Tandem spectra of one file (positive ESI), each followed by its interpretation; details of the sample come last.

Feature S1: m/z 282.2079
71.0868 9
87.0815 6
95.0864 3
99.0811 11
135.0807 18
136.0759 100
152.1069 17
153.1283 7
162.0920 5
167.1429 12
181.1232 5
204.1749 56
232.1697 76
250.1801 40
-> Ion formula C16H28NO3+; adduct and structure open. (p = 0.99). RT = 3372 s.
Peak formulas, by exact mass: 250.1801 C15H24NO2+ loss of CH4O; 232.1697 C15H22NO+ loss of CH6O2; 204.1749 C14H22N+ loss of C2H6O3; 181.1232 C11H17O2+ loss of C5H11NO; 167.1429 C11H19O+ loss of C5H9NO2; 153.1283 C10H17O+ loss of C6H11NO2; 152.1069 C9H14NO+ loss of C7H14O2; 136.0759 C8H10NO+ loss of C8H18O2; 135.0807 C9H11O+ loss of C7H17NO2; 99.0811 C6H11O+ loss of C10H17NO2; 87.0815 C5H11O+ loss of C11H17NO2

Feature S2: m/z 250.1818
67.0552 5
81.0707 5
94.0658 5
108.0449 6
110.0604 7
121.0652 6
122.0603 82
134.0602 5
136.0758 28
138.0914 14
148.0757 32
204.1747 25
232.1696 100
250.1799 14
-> Ion formula C15H24NO2+; adduct and structure open. (p = 1.00). RT = 3373 s.
Peak formulas, by exact mass: 250.1799 C15H24NO2+ (precursor); 232.1696 C15H22NO+ loss of H2O; 204.1747 C14H22N+ loss of CH2O2; 148.0757 C9H10NO+ loss of C6H14O; 138.0914 C8H12NO+ loss of C7H12O; 136.0758 C8H10NO+ loss of C7H14O; 134.0602 C8H8NO+ loss of C7H16O; 122.0603 C7H8NO+ loss of C8H16O; 121.0652 C8H9O+ loss of C7H15NO; 110.0604 C6H8NO+ loss of C9H16O; 108.0449 C6H6NO+ loss of C9H18O; 94.0658 C6H8N+ loss of C9H16O2; 81.0707 C6H9+ loss of C9H15NO2; 67.0552 C5H7+ loss of C10H17NO2

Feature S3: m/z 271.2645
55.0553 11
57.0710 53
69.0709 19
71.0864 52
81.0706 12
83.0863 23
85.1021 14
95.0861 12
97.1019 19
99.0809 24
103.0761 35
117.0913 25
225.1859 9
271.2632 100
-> Likely formula C17H34O2 ([M+H]+, ion C17H35O2+). (p = 0.97). RT = 3373 s.
Peak formulas, by exact mass: 271.2632 C17H35O2+ (precursor); 117.0913 C6H13O2+ loss of C11H22; 103.0761 C5H11O2+ loss of C12H24; 99.0809 C6H11O+ loss of C11H24O; 97.1019 C7H13+ loss of C10H22O2; 95.0861 C7H11+ loss of C10H24O2; 85.1021 C6H13+ loss of C11H22O2; 83.0863 C6H11+ loss of C11H24O2; 81.0706 C6H9+ loss of C11H26O2; 71.0864 C5H11+; 69.0709 C5H9+; 57.0710 C4H9+; 55.0553 C4H7+
Ranked candidates for C17H34O2 [M+H]+: Methyl hexadecanoate, CCCCCCCCCCCCCCCC(=O)OC, p=38%; other, p=62%

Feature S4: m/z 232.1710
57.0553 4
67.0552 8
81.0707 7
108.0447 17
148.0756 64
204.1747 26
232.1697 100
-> Ion formula C15H22NO+; adduct and structure open. (p = 1.00). RT = 3374 s.
Peak formulas, by exact mass: 232.1697 C15H22NO+ (precursor); 204.1747 C14H22N+ loss of CO; 148.0756 C9H10NO+ loss of C6H12; 108.0447 C6H6NO+ loss of C9H16; 81.0707 C6H9+ loss of C9H13NO; 67.0552 C5H7+ loss of C10H15NO

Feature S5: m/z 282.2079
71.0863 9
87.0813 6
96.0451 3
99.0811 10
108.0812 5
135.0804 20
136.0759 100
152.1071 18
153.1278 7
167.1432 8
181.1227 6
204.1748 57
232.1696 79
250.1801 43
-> Likely formula C16H27NO3 ([M+H]+, ion C16H28NO3+). (p = 0.83). RT = 3374 s.
Peak formulas, by exact mass: 250.1801 C15H24NO2+ loss of CH4O; 232.1696 C15H22NO+ loss of CH6O2; 204.1748 C14H22N+ loss of C2H6O3; 181.1227 C11H17O2+ loss of C5H11NO; 167.1432 C11H19O+ loss of C5H9NO2; 153.1278 C10H17O+ loss of C6H11NO2; 152.1071 C9H14NO+ loss of C7H14O2; 136.0759 C8H10NO+ loss of C8H18O2; 135.0804 C9H11O+ loss of C7H17NO2; 108.0812 C7H10N+ loss of C9H18O3; 99.0811 C6H11O+ loss of C10H17NO2; 87.0813 C5H11O+ loss of C11H17NO2; 71.0863 C5H11+

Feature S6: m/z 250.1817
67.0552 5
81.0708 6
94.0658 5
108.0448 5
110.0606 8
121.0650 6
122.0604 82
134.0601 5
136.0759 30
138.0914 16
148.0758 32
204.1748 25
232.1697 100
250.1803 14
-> Ion formula C15H24NO2+; adduct and structure open. (p = 1.00). RT = 3374 s.
Peak formulas, by exact mass: 250.1803 C15H24NO2+ (precursor); 232.1697 C15H22NO+ loss of H2O; 204.1748 C14H22N+ loss of CH2O2; 148.0758 C9H10NO+ loss of C6H14O; 138.0914 C8H12NO+ loss of C7H12O; 136.0759 C8H10NO+ loss of C7H14O; 134.0601 C8H8NO+ loss of C7H16O; 122.0604 C7H8NO+ loss of C8H16O; 121.0650 C8H9O+ loss of C7H15NO; 110.0606 C6H8NO+ loss of C9H16O; 108.0448 C6H6NO+ loss of C9H18O; 94.0658 C6H8N+ loss of C9H16O2; 81.0708 C6H9+ loss of C9H15NO2; 67.0552 C5H7+ loss of C10H17NO2

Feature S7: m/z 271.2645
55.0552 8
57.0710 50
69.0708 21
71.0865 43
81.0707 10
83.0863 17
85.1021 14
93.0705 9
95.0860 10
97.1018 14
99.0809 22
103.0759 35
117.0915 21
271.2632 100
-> Likely formula C17H34O2 ([M+H]+, ion C17H35O2+). (p = 0.97). RT = 3375 s.
Peak formulas, by exact mass: 271.2632 C17H35O2+ (precursor); 117.0915 C6H13O2+ loss of C11H22; 103.0759 C5H11O2+ loss of C12H24; 99.0809 C6H11O+ loss of C11H24O; 97.1018 C7H13+ loss of C10H22O2; 95.0860 C7H11+ loss of C10H24O2; 93.0705 C7H9+ loss of C10H26O2; 85.1021 C6H13+ loss of C11H22O2; 83.0863 C6H11+ loss of C11H24O2; 81.0707 C6H9+ loss of C11H26O2; 71.0865 C5H11+; 69.0708 C5H9+; 57.0710 C4H9+; 55.0552 C4H7+
Ranked candidates for C17H34O2 [M+H]+: Methyl hexadecanoate, CCCCCCCCCCCCCCCC(=O)OC, p=38%; other, p=62%

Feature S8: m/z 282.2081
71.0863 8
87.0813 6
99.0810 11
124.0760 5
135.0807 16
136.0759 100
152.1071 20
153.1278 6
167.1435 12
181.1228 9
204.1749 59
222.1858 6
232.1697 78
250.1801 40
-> Ion formula C16H28NO3+; adduct and structure open. (p = 0.99). RT = 3375 s.
Peak formulas, by exact mass: 250.1801 C15H24NO2+ loss of CH4O; 232.1697 C15H22NO+ loss of CH6O2; 222.1858 C14H24NO+ loss of C2H4O2; 204.1749 C14H22N+ loss of C2H6O3; 181.1228 C11H17O2+ loss of C5H11NO; 167.1435 C11H19O+ loss of C5H9NO2; 153.1278 C10H17O+ loss of C6H11NO2; 152.1071 C9H14NO+ loss of C7H14O2; 136.0759 C8H10NO+ loss of C8H18O2; 135.0807 C9H11O+ loss of C7H17NO2; 124.0760 C7H10NO+ loss of C9H18O2; 99.0810 C6H11O+ loss of C10H17NO2; 87.0813 C5H11O+ loss of C11H17NO2; 71.0863 C5H11+

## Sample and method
Organism: Streptomyces coelicolor
Instrument: Diones UltiMate 3000
Study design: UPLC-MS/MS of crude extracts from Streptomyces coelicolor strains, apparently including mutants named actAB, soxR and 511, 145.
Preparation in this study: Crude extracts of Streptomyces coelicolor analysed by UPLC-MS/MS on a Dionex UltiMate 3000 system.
Project: Streptomyces data August 2019
